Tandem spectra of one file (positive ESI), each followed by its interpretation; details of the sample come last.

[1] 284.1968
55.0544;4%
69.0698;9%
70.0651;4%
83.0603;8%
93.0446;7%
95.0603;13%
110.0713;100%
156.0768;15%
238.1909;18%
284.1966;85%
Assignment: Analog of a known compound (CCCCCC(CC)NC(Cc1cnc[nH]1)C(=O)O); mass difference +15.9949, +O. So [M+H]+ of C14H25N3O3. Suggests an extra oxygen (hydroxylated or oxidized form). The link is tentative. Elutes at 203 s.
Fragment ions: 284.1966 precursor | 238.1909 C13H24N3O+ (CH2O2 lost) | 156.0768 C6H10N3O2+ (C8H16O lost) | 110.0713 C5H8N3+ (C9H18O3 lost) | 95.0603 C5H7N2+ (C9H19NO3 lost) | 93.0446 C5H5N2+ (C9H21NO3 lost) | 83.0603 C4H7N2+

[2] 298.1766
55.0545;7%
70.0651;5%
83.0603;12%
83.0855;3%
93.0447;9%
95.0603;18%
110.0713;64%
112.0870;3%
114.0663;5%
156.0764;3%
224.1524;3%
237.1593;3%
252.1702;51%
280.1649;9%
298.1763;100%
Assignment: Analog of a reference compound (CCCCCCCCC(=O)NC(Cc1c[nH]cn1)C(=O)O); mass difference +1.9793, +O -CH2. Likely C14H23N3O4, observed as [M+H]+. The link is tentative. Elutes at 207 s.
Fragment ions: 298.1763 precursor | 252.1702 C13H22N3O2+ (CH2O2 lost) | 237.1593 C13H21N2O2+ (CH3NO2 lost) | 156.0764 C6H10N3O2+ (C8H14O2 lost) | 114.0663 C4H8N3O+ (C10H16O3 lost) | 112.0870 C5H10N3+ (C9H14O4 lost) | 110.0713 C5H8N3+ (C9H16O4 lost) | 95.0603 C5H7N2+ | 93.0447 C5H5N2+ | 83.0855 C6H11+ | 83.0603 C4H7N2+ | 70.0651 C4H8N+ | 55.0545 C4H7+

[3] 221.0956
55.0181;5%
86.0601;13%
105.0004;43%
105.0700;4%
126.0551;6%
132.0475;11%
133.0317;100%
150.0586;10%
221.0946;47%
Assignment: Ion C8H17N2O3S+, likely [M+H]+ of C8H16N2O3S; structure open. Class: Carboxylic acids and derivatives. Elutes at 214 s.
Ranked candidates for C8H16N2O3S [M+H]+: NCCC(=O)NCCSCCC(=O)O (in silico), p=16% | something else, p=84%
Fragment ions: 221.0946 precursor | 150.0586 C5H12NO2S+ (C3H5NO lost) | 133.0317 C5H9O2S+ (C3H8N2O lost) | 132.0475 C5H10NOS+ (C3H7NO2 lost) | 126.0551 C6H8NO2+ (C2H9NOS lost) | 105.0700 C8H9+ (H8N2O3S lost) | 105.0004 C3H5O2S+ (C5H12N2O lost) | 86.0601 C4H8NO+ (C4H9NO2S lost) | 55.0181 C3H3O+ (C5H14N2O2S lost)

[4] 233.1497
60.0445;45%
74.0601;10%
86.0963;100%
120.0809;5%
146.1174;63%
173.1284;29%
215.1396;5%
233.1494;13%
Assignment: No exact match. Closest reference: Ser-Ile, CCC(C)C(NC(=O)C(N)CO)C(=O)O ([M+H]+ 219.1339), shifted by +14.0157 (+CH2). Ion C10H21N2O4+, neutral C10H20N2O4. Probably one more CH2 (methylated form or homolog); the site is not known. The formula is firmer than the structure. Elutes at 218 s.
Fragment ions: 233.1494 precursor | 215.1396 C10H19N2O3+ (H2O lost) | 173.1284 C8H17N2O2+ (C2H4O2 lost) | 146.1174 C7H16NO2+ (C3H5NO2 lost) | 86.0963 C5H12N+ (C5H9NO4 lost) | 74.0601 C3H8NO+ (C7H13NO3 lost) | 60.0445 C2H6NO+ (C8H15NO3 lost)

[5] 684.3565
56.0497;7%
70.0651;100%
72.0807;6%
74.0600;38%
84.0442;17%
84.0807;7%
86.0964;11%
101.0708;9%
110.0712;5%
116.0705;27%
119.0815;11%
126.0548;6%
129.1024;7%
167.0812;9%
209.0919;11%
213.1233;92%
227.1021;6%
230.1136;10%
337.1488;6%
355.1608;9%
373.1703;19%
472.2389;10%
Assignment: Ion C30H50N7O11+, likely [M+H]+ of C30H49N7O11; structure open. Elutes at 223 s.
Ranked candidates for C30H49N7O11 [M+H]+: CC(=O)NC(C(=O)NC(C(=O)NC(CCC(N)=O)C(=O)NC(C(=O)N1CCCC1C(=O)N1CCCC1C(=O)O)C(C)C)C(C)O)C(C)O (in silico), p=20% | something else, p=80%
Fragment ions: 472.2389 C20H34N5O8+ | 337.1488 C14H25O9+ | 230.1136 C9H16N3O4+ | 227.1021 C10H15N2O4+ | 213.1233 C10H17N2O3+ | 209.0919 C10H13N2O3+ | 167.0812 C8H11N2O2+ | 129.1024 C6H13N2O+ | 126.0548 C6H8NO2+ | 119.0815 C4H11N2O2+ | 116.0705 C5H10NO2+ | 110.0712 C5H8N3+ | 101.0708 C4H9N2O+ | 86.0964 C5H12N+ | 84.0807 C5H10N+ | 84.0442 C4H6NO+ | 74.0600 C3H8NO+ | 72.0807 C4H10N+ | 70.0651 C4H8N+ | 56.0497 C3H6N+

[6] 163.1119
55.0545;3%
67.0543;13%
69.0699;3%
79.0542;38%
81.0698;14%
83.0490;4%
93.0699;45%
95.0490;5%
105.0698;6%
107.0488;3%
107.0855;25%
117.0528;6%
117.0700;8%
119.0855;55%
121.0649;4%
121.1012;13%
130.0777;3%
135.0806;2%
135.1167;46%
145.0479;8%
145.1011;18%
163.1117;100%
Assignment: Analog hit: Dihydrojasmonic Acid | CCCCCC1C(=O)CCC1CC(=O)O | [M+H-2H2O]+ | delta -14.0157 | -CH2. That gives C11H15O+. The formula is firmer than the structure. Elutes at 236 s.
Fragment ions: 163.1117 precursor | 145.1011 C11H13+ (H2O lost) | 135.1167 C10H15+ (CO lost) | 135.0806 C9H11O+ (C2H4 lost) | 121.1012 C9H13+ (C2H2O lost) | 121.0649 C8H9O+ (C3H6 lost) | 119.0855 C9H11+ (C2H4O lost) | 117.0700 C9H9+ (C2H6O lost) | 107.0855 C8H11+ (C3H4O lost) | 107.0488 C7H7O+ (C4H8 lost) | 105.0698 C8H9+ (C3H6O lost) | 95.0490 C6H7O+ (C5H8 lost) | 93.0699 C7H9+ (C4H6O lost) | 83.0490 C5H7O+ (C6H8 lost) | 81.0698 C6H9+ (C5H6O lost) | 79.0542 C6H7+ (C5H8O lost) | 69.0699 C5H9+ (C6H6O lost) | 67.0543 C5H7+ (C6H8O lost) | 55.0545 C4H7+ (C7H8O lost)

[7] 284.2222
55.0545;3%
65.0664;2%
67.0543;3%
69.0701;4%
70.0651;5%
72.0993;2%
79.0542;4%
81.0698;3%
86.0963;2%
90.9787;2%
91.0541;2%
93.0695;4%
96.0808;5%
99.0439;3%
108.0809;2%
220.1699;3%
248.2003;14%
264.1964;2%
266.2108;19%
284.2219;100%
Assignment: Ion C16H30NO3+, likely [M+H]+ of C16H29NO3; structure open. Elutes at 254 s.
Fragment ions: 284.2219 precursor | 266.2108 C16H28NO2+ (H2O lost) | 248.2003 C16H26NO+ (2 H2O lost) | 220.1699 C14H22NO+ (C2H8O2 lost) | 108.0809 C7H10N+ (C9H20O3 lost) | 99.0439 C5H7O2+ (C11H23NO lost) | 96.0808 C6H10N+ (C10H20O3 lost) | 93.0695 C7H9+ (C9H21NO3 lost) | 91.0541 C7H7+ (C9H23NO3 lost) | 86.0963 C5H12N+ (C11H18O3 lost) | 81.0698 C6H9+ | 79.0542 C6H7+ | 70.0651 C4H8N+ | 69.0701 C5H9+ | 67.0543 C5H7+ | 55.0545 C4H7+

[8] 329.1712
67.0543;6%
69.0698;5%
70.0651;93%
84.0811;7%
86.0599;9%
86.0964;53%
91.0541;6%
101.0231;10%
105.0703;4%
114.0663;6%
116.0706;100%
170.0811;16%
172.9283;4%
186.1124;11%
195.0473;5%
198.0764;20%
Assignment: Ion C15H25N2O6+, likely [M+H]+ of C15H24N2O6; structure open. Class: Carboxylic acids and derivatives. Elutes at 255 s.
Fragment ions: 198.0764 C9H12NO4+ (C6H13NO2 lost) | 186.1124 C9H16NO3+ (C6H9NO3 lost) | 170.0811 C8H12NO3+ (C7H13NO3 lost) | 116.0706 C5H10NO2+ | 105.0703 C8H9+ | 101.0231 C4H5O3+ | 91.0541 C7H7+ | 86.0964 C5H12N+ | 86.0599 C4H8NO+ | 84.0811 C5H10N+ | 70.0651 C4H8N+ | 69.0698 C5H9+ | 67.0543 C5H7+

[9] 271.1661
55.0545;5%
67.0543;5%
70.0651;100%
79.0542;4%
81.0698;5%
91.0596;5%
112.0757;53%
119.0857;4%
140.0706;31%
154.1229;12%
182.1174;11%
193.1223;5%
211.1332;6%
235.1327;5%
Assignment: Ion C13H23N2O4+, likely [M+H]+ of C13H22N2O4; structure open. Class: Carboxylic acids and derivatives. Elutes at 256 s.
Fragment ions: 211.1332 C12H19O3+ (CH4N2O lost) | 193.1223 C12H17O2+ (CH6N2O2 lost) | 182.1174 C10H16NO2+ (C3H7NO2 lost) | 154.1229 C9H16NO+ (C4H7NO3 lost) | 140.0706 C7H10NO2+ (C6H13NO2 lost) | 119.0857 C9H11+ (C4H12N2O4 lost) | 112.0757 C6H10NO+ (C7H13NO3 lost) | 81.0698 C6H9+ (C7H14N2O4 lost) | 79.0542 C6H7+ (C7H16N2O4 lost) | 70.0651 C4H8N+ | 67.0543 C5H7+ | 55.0545 C4H7+

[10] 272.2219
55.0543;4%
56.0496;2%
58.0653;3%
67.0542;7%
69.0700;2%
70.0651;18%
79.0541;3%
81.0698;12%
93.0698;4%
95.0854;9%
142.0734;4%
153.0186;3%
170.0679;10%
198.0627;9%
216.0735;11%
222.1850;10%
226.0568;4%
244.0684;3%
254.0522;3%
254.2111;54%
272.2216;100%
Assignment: Ion C15H30NO3+, likely [M+H]+ of C15H29NO3; structure open. Elutes at 268 s.
Ranked candidates for C15H29NO3 [M+H]+: COC(=O)CCCCCCCC1CCC(O)C(C)N1, p=49% | something else, p=51%
Fragment ions: 272.2216 precursor | 254.2111 C15H28NO2+ (H2O lost) | 222.1850 C14H24NO+ (CH6O2 lost) | 95.0854 C7H11+ (C8H19NO3 lost) | 93.0698 C7H9+ (C8H21NO3 lost) | 81.0698 C6H9+ (C9H21NO3 lost) | 79.0541 C6H7+ (C9H23NO3 lost) | 70.0651 C4H8N+ | 69.0700 C5H9+ | 67.0542 C5H7+ | 58.0653 C3H8N+ | 56.0496 C3H6N+ | 55.0543 C4H7+

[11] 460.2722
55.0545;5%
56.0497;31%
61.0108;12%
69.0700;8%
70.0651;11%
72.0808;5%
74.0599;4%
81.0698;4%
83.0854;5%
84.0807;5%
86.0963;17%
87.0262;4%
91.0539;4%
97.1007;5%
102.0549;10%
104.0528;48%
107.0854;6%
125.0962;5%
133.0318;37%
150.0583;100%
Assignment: Tentative composition C23H42NO6S+. Class: Carboxylic acids and derivatives. Elutes at 268 s.
Fragment ions: 150.0583 C5H12NO2S+ | 133.0318 C5H9O2S+ | 125.0962 C8H13O+ | 107.0854 C8H11+ | 104.0528 C4H10NS+ | 102.0549 C4H8NO2+ | 97.1007 C7H13+ | 91.0539 C7H7+ | 87.0262 C4H7S+ | 86.0963 C5H12N+ | 84.0807 C5H10N+ | 83.0854 C6H11+ | 81.0698 C6H9+ | 74.0599 C3H8NO+ | 72.0808 C4H10N+ | 70.0651 C4H8N+ | 69.0700 C5H9+ | 61.0108 C2H5S+ | 56.0497 C3H6N+ | 55.0545 C4H7+

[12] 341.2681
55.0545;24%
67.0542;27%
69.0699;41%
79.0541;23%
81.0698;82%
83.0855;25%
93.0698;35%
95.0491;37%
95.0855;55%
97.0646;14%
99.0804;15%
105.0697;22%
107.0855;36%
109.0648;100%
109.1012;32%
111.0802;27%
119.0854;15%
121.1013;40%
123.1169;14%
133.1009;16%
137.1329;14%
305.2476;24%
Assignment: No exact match. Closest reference: FA 20:3;O2 ([M+H]+ 339.2530), shifted by +2.0157 (+H2). So [M+H]+ of C20H36O4. The formula is firmer than the structure. Elutes at 320 s.
Fragment ions: 305.2476 C20H33O2+ (2 H2O lost) | 137.1329 C10H17+ | 133.1009 C10H13+ | 123.1169 C9H15+ | 121.1013 C9H13+ | 119.0854 C9H11+ | 111.0802 C7H11O+ | 109.1012 C8H13+ | 109.0648 C7H9O+ | 107.0855 C8H11+ | 105.0697 C8H9+ | 99.0804 C6H11O+ | 97.0646 C6H9O+ | 95.0855 C7H11+ | 95.0491 C6H7O+ | 93.0698 C7H9+ | 83.0855 C6H11+ | 81.0698 C6H9+ | 79.0541 C6H7+ | 69.0699 C5H9+ | 67.0542 C5H7+ | 55.0545 C4H7+

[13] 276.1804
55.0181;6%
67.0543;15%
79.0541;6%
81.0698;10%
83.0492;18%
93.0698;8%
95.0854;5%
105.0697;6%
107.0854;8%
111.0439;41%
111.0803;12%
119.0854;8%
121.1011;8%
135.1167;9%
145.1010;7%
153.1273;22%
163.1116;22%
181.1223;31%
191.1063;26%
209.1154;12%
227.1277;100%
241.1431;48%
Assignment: Level 3: related to the [M+NH4]+ ion of 4-Oxododecanedioic acid, O=C(O)CCCCCCCC(=O)CCC(=O)O, with +CH2 (+14.0157 Da). Likely C13H22O5, observed as [M+NH4]+. The link is tentative. Elutes at 330 s.
Fragment ions: 241.1431 C13H21O4+ (H2O + NH3 lost) | 227.1277 C12H19O4+ (CH7NO lost) | 191.1063 C12H15O2+ (CH11NO3 lost) | 181.1223 C11H17O2+ (C2H9NO3 lost) | 163.1116 C11H15O+ (C2H11NO4 lost) | 153.1273 C10H17O+ (C3H9NO4 lost) | 145.1010 C11H13+ (C2H13NO5 lost) | 135.1167 C10H15+ (C3H11NO5 lost) | 121.1011 C9H13+ (C4H13NO5 lost) | 119.0854 C9H11+ (C4H15NO5 lost) | 111.0803 C7H11O+ (C6H15NO4 lost) | 111.0439 C6H7O2+ (C7H19NO3 lost) | 107.0854 C8H11+ (C5H15NO5 lost) | 105.0697 C8H9+ (C5H17NO5 lost) | 95.0854 C7H11+ (C6H15NO5 lost) | 93.0698 C7H9+ (C6H17NO5 lost) | 83.0492 C5H7O+ (C8H19NO4 lost) | 79.0541 C6H7+ (C7H19NO5 lost)

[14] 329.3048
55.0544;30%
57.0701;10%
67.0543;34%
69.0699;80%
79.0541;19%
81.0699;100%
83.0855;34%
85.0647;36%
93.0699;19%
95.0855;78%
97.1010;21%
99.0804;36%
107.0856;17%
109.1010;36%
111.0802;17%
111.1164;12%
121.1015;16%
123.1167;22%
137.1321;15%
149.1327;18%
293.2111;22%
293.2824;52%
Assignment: Ion C20H41O3+, likely [M+H]+ of C20H40O3; structure open. Elutes at 349 s.
Fragment ions: 149.1327 C11H17+ (C9H24O3 lost) | 137.1321 C10H17+ (C10H24O3 lost) | 123.1167 C9H15+ | 121.1015 C9H13+ | 111.1164 C8H15+ | 111.0802 C7H11O+ | 109.1010 C8H13+ | 107.0856 C8H11+ | 99.0804 C6H11O+ | 97.1010 C7H13+ | 95.0855 C7H11+ | 93.0699 C7H9+ | 85.0647 C5H9O+ | 83.0855 C6H11+ | 81.0699 C6H9+ | 79.0541 C6H7+ | 69.0699 C5H9+ | 67.0543 C5H7+ | 57.0701 C4H9+ | 55.0544 C4H7+

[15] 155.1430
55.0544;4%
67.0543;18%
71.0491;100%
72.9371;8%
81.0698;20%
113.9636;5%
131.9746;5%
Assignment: Composition C10H19O+; not identified further. Elutes at 367 s.
Fragment ions: 81.0698 C6H9+ (C4H10O lost) | 71.0491 C4H7O+ (C6H12 lost) | 67.0543 C5H7+ (C5H12O lost) | 55.0544 C4H7+ (C6H12O lost)

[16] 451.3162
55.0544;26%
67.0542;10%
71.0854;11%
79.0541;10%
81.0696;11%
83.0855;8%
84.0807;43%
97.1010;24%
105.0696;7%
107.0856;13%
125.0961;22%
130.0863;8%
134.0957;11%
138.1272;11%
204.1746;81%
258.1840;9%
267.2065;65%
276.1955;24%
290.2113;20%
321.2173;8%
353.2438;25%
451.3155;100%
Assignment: Ion C25H43N2O5+, likely [M+H]+ of C25H42N2O5; structure open. Elutes at 382 s.
Fragment ions: 451.3155 precursor | 353.2438 C19H33N2O4+ (C6H10O lost) | 321.2173 C18H29N2O3+ (C7H14O2 lost) | 290.2113 C18H28NO2+ (C7H15NO3 lost) | 276.1955 C17H26NO2+ (C8H17NO3 lost) | 267.2065 C15H27N2O2+ (C10H16O3 lost) | 204.1746 C14H22N+ | 138.1272 C9H16N+ | 134.0957 C9H12N+ | 130.0863 C6H12NO2+ | 125.0961 C8H13O+ | 107.0856 C8H11+ | 105.0696 C8H9+ | 97.1010 C7H13+ | 84.0807 C5H10N+ | 83.0855 C6H11+ | 81.0696 C6H9+ | 79.0541 C6H7+ | 71.0854 C5H11+ | 67.0542 C5H7+ | 55.0544 C4H7+

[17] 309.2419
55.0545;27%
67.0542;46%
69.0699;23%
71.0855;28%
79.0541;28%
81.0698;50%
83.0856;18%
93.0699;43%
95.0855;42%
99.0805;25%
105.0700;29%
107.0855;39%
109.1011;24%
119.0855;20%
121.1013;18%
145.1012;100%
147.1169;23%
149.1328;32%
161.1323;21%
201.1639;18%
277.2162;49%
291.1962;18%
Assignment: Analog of FA 18:3;O; mass difference +14.0157, +CH2. So [M+H]+ of C19H32O3. Most simply one more CH2 (methylated form or homolog), position undetermined. Treat the relationship as a lead only. Elutes at 389 s.
Fragment ions: 277.2162 C18H29O2+ (CH4O lost) | 161.1323 C12H17+ (C7H16O3 lost) | 149.1328 C11H17+ (C8H16O3 lost) | 147.1169 C11H15+ (C8H18O3 lost) | 145.1012 C11H13+ (C8H20O3 lost) | 121.1013 C9H13+ (C10H20O3 lost) | 119.0855 C9H11+ (C10H22O3 lost) | 109.1011 C8H13+ | 107.0855 C8H11+ | 105.0700 C8H9+ | 99.0805 C6H11O+ | 95.0855 C7H11+ | 93.0699 C7H9+ | 83.0856 C6H11+ | 81.0698 C6H9+ | 79.0541 C6H7+ | 71.0855 C5H11+ | 69.0699 C5H9+ | 67.0542 C5H7+ | 55.0545 C4H7+

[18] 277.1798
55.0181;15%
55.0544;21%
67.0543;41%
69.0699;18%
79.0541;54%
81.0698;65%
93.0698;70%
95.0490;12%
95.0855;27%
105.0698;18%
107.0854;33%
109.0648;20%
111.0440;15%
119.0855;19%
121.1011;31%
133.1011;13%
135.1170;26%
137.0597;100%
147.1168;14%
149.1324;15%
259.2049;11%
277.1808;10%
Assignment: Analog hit: FA 18:4;O | [M+H-H2O]+ | delta +1.9793 | +O -CH2. That gives C17H25O3+. Treat the relationship as a lead only. Elutes at 405 s.
Fragment ions: 277.1808 precursor | 147.1168 C11H15+ (C6H10O3 lost) | 137.0597 C8H9O2+ (C9H16O lost) | 135.1170 C10H15+ (C7H10O3 lost) | 133.1011 C10H13+ (C7H12O3 lost) | 121.1011 C9H13+ (C8H12O3 lost) | 119.0855 C9H11+ (C8H14O3 lost) | 111.0440 C6H7O2+ (C11H18O lost) | 109.0648 C7H9O+ (C10H16O2 lost) | 107.0854 C8H11+ (C9H14O3 lost) | 105.0698 C8H9+ (C9H16O3 lost) | 95.0855 C7H11+ (C10H14O3 lost) | 95.0490 C6H7O+ (C11H18O2 lost) | 93.0698 C7H9+ (C10H16O3 lost) | 81.0698 C6H9+ (C11H16O3 lost) | 79.0541 C6H7+ (C11H18O3 lost) | 69.0699 C5H9+ | 67.0543 C5H7+ | 55.0544 C4H7+ | 55.0181 C3H3O+

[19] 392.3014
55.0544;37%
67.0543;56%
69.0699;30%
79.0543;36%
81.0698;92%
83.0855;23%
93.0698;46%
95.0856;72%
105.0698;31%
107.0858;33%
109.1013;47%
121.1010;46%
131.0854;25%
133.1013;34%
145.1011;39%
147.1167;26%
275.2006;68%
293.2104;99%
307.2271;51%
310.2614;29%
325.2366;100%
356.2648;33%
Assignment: Ion C20H42NO6+, likely [M+NH4]+ of C20H38O6; structure open. Elutes at 406 s.
Ranked candidates for C20H38O6 [M+NH4]+: Dimethyl (+/-)-phloionate, COC(=O)CCCCCCCC(O)C(O)CCCCCCCC(=O)OC, p=20% | something else, p=80%
Fragment ions: 325.2366 C19H33O4+ (CH9NO2 lost) | 307.2271 C19H31O3+ (CH11NO3 lost) | 293.2104 C18H29O3+ (C2H13NO3 lost) | 275.2006 C18H27O2+ (C2H15NO4 lost) | 147.1167 C11H15+ | 145.1011 C11H13+ | 133.1013 C10H13+ | 131.0854 C10H11+ | 121.1010 C9H13+ | 109.1013 C8H13+ | 107.0858 C8H11+ | 105.0698 C8H9+ | 95.0856 C7H11+ | 93.0698 C7H9+ | 83.0855 C6H11+ | 81.0698 C6H9+ | 79.0543 C6H7+ | 69.0699 C5H9+ | 67.0543 C5H7+ | 55.0544 C4H7+

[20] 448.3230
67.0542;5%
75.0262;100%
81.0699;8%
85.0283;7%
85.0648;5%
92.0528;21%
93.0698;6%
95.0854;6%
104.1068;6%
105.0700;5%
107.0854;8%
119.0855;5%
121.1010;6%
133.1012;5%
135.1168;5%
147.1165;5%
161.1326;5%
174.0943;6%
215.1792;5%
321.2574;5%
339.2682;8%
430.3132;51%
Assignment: Level 3: related to the [M+H-H2O]+ ion of Met-HDCA, CSCCC(NC(=O)CCC(C)C1CCC2C3CC(O)C4CC(O)CCC4(C)C3CCC12C)C(=O)O, with -C2H2O2 (-58.0055 Da). That gives C27H46NO2S+. Treat the relationship as a lead only. Elutes at 413 s.
Fragment ions: 430.3132 C27H44NOS+ (H2O lost) | 339.2682 C24H35O+ (C3H11NOS lost) | 321.2574 C24H33+ (C3H13NO2S lost) | 215.1792 C16H23+ | 174.0943 C8H16NOS+ | 161.1326 C12H17+ | 147.1165 C11H15+ | 135.1168 C10H15+ | 133.1012 C10H13+ | 121.1010 C9H13+ | 119.0855 C9H11+ | 107.0854 C8H11+ | 105.0700 C8H9+ | 95.0854 C7H11+ | 93.0698 C7H9+ | 92.0528 C3H10NS+ | 85.0648 C5H9O+ | 81.0699 C6H9+ | 75.0262 C3H7S+

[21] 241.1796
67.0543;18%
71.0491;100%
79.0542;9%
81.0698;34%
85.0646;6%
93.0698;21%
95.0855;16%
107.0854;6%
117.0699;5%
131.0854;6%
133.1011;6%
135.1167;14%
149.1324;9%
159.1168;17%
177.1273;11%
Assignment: Composition C14H25O3+; not identified further. Elutes at 414 s.
Fragment ions: 177.1273 C12H17O+ (C2H8O2 lost) | 159.1168 C12H15+ (C2H10O3 lost) | 149.1324 C11H17+ (C3H8O3 lost) | 135.1167 C10H15+ (C4H10O3 lost) | 131.0854 C10H11+ (C4H14O3 lost) | 117.0699 C9H9+ (C5H16O3 lost) | 107.0854 C8H11+ (C6H14O3 lost) | 95.0855 C7H11+ (C7H14O3 lost) | 93.0698 C7H9+ (C7H16O3 lost) | 85.0646 C5H9O+ (C9H16O2 lost) | 81.0698 C6H9+ (C8H16O3 lost) | 79.0542 C6H7+ (C8H18O3 lost) | 71.0491 C4H7O+ (C10H18O2 lost) | 67.0543 C5H7+ (C9H18O3 lost)

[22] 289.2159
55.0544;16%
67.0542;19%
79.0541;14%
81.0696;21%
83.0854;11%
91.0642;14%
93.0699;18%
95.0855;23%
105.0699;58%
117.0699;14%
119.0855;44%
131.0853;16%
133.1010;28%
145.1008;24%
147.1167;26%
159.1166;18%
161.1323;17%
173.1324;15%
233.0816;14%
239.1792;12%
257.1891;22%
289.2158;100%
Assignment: Composition C19H29O2+; not identified further. Elutes at 425 s.
Fragment ions: 289.2158 precursor | 257.1891 C18H25O+ (CH4O lost) | 239.1792 C18H23+ (CH6O2 lost) | 173.1324 C13H17+ (C6H12O2 lost) | 161.1323 C12H17+ (C7H12O2 lost) | 159.1166 C12H15+ (C7H14O2 lost) | 147.1167 C11H15+ (C8H14O2 lost) | 145.1008 C11H13+ (C8H16O2 lost) | 133.1010 C10H13+ (C9H16O2 lost) | 131.0853 C10H11+ (C9H18O2 lost) | 119.0855 C9H11+ (C10H18O2 lost) | 117.0699 C9H9+ (C10H20O2 lost) | 105.0699 C8H9+ (C11H20O2 lost) | 95.0855 C7H11+ (C12H18O2 lost) | 93.0699 C7H9+ (C12H20O2 lost) | 83.0854 C6H11+ | 81.0696 C6H9+ | 79.0541 C6H7+ | 67.0542 C5H7+ | 55.0544 C4H7+

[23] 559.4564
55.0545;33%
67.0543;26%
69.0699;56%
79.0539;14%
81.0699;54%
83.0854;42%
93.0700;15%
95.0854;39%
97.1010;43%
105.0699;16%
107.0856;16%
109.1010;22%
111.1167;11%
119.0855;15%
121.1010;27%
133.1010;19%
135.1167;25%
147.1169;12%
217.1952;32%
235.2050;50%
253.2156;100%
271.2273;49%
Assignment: Ion C32H63O7+; neutral C32H62O7, RDBE 2; structure open. Elutes at 435 s.
Fragment ions: 271.2273 C16H31O3+ | 253.2156 C16H29O2+ | 235.2050 C16H27O+ | 217.1952 C16H25+ | 147.1169 C11H15+ | 135.1167 C10H15+ | 133.1010 C10H13+ | 121.1010 C9H13+ | 119.0855 C9H11+ | 111.1167 C8H15+ | 109.1010 C8H13+ | 107.0856 C8H11+ | 105.0699 C8H9+ | 97.1010 C7H13+ | 95.0854 C7H11+ | 93.0700 C7H9+ | 83.0854 C6H11+ | 81.0699 C6H9+ | 79.0539 C6H7+ | 69.0699 C5H9+ | 67.0543 C5H7+ | 55.0545 C4H7+

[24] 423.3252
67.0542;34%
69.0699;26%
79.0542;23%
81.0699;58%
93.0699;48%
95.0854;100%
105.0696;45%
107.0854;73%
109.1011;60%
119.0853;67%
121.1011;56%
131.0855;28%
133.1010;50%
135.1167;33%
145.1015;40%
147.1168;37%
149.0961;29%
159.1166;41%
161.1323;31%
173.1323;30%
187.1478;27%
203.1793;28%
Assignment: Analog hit: enoxolone | CC1(C(=O)O)CCC2(C)CCC3(C)C(=CC(=O)C4C5(C)CCC(O)C(C)(C)C5CCC43C)C2C1 | [M+H-H2O]+ | delta -30.0106 | -CH2O. That gives C29H43O2+. Treat the relationship as a lead only. Elutes at 480 s.
Fragment ions: 187.1478 C14H19+ | 173.1323 C13H17+ | 161.1323 C12H17+ | 159.1166 C12H15+ | 149.0961 C10H13O+ | 147.1168 C11H15+ | 145.1015 C11H13+ | 135.1167 C10H15+ | 133.1010 C10H13+ | 131.0855 C10H11+ | 121.1011 C9H13+ | 119.0853 C9H11+ | 109.1011 C8H13+ | 107.0854 C8H11+ | 105.0696 C8H9+ | 95.0854 C7H11+ | 93.0699 C7H9+ | 81.0699 C6H9+ | 79.0542 C6H7+ | 69.0699 C5H9+ | 67.0542 C5H7+

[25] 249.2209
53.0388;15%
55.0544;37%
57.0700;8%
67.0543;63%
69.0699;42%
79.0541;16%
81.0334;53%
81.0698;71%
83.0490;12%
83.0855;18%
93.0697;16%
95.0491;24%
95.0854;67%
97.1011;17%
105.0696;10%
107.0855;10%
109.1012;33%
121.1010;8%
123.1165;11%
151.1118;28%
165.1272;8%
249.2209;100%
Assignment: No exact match. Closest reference: FA 18:1 ([M+H-H2O]+ 265.2526), shifted by -16.0313 (-CH4). That gives C17H29O+. The scaffold is a hypothesis. Elutes at 492 s.
Fragment ions: 249.2209 precursor | 123.1165 C9H15+ (C8H14O lost) | 121.1010 C9H13+ (C8H16O lost) | 109.1012 C8H13+ (C9H16O lost) | 107.0855 C8H11+ (C9H18O lost) | 105.0696 C8H9+ (C9H20O lost) | 97.1011 C7H13+ (C10H16O lost) | 95.0854 C7H11+ (C10H18O lost) | 95.0491 C6H7O+ (C11H22 lost) | 93.0697 C7H9+ (C10H20O lost) | 83.0855 C6H11+ (C11H18O lost) | 83.0490 C5H7O+ (C12H22 lost) | 81.0698 C6H9+ (C11H20O lost) | 81.0334 C5H5O+ (C12H24 lost) | 79.0541 C6H7+ (C11H22O lost) | 69.0699 C5H9+ (C12H20O lost) | 67.0543 C5H7+ (C12H22O lost) | 57.0700 C4H9+ (C13H20O lost) | 55.0544 C4H7+ (C13H22O lost) | 53.0388 C4H5+ (C13H24O lost)

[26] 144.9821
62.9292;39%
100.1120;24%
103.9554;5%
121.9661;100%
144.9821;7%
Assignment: No annotation. Elutes at 502 s.

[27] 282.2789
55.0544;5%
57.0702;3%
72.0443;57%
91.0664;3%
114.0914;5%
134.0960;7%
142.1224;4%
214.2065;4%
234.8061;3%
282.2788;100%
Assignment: Composition C18H36NO+; not identified further. Elutes at 517 s.
Fragment ions: 282.2788 precursor | 142.1224 C8H16NO+ (C10H20 lost) | 114.0914 C6H12NO+ (C12H24 lost) | 72.0443 C3H6NO+ | 57.0702 C4H9+ | 55.0544 C4H7+

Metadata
Organism: Mus musculus
MS platform: Q Exactive
This injection: extract: 70% methanol; genotype: Baat knockout; material: feces
Title: BAAT knockout mouse metabolome
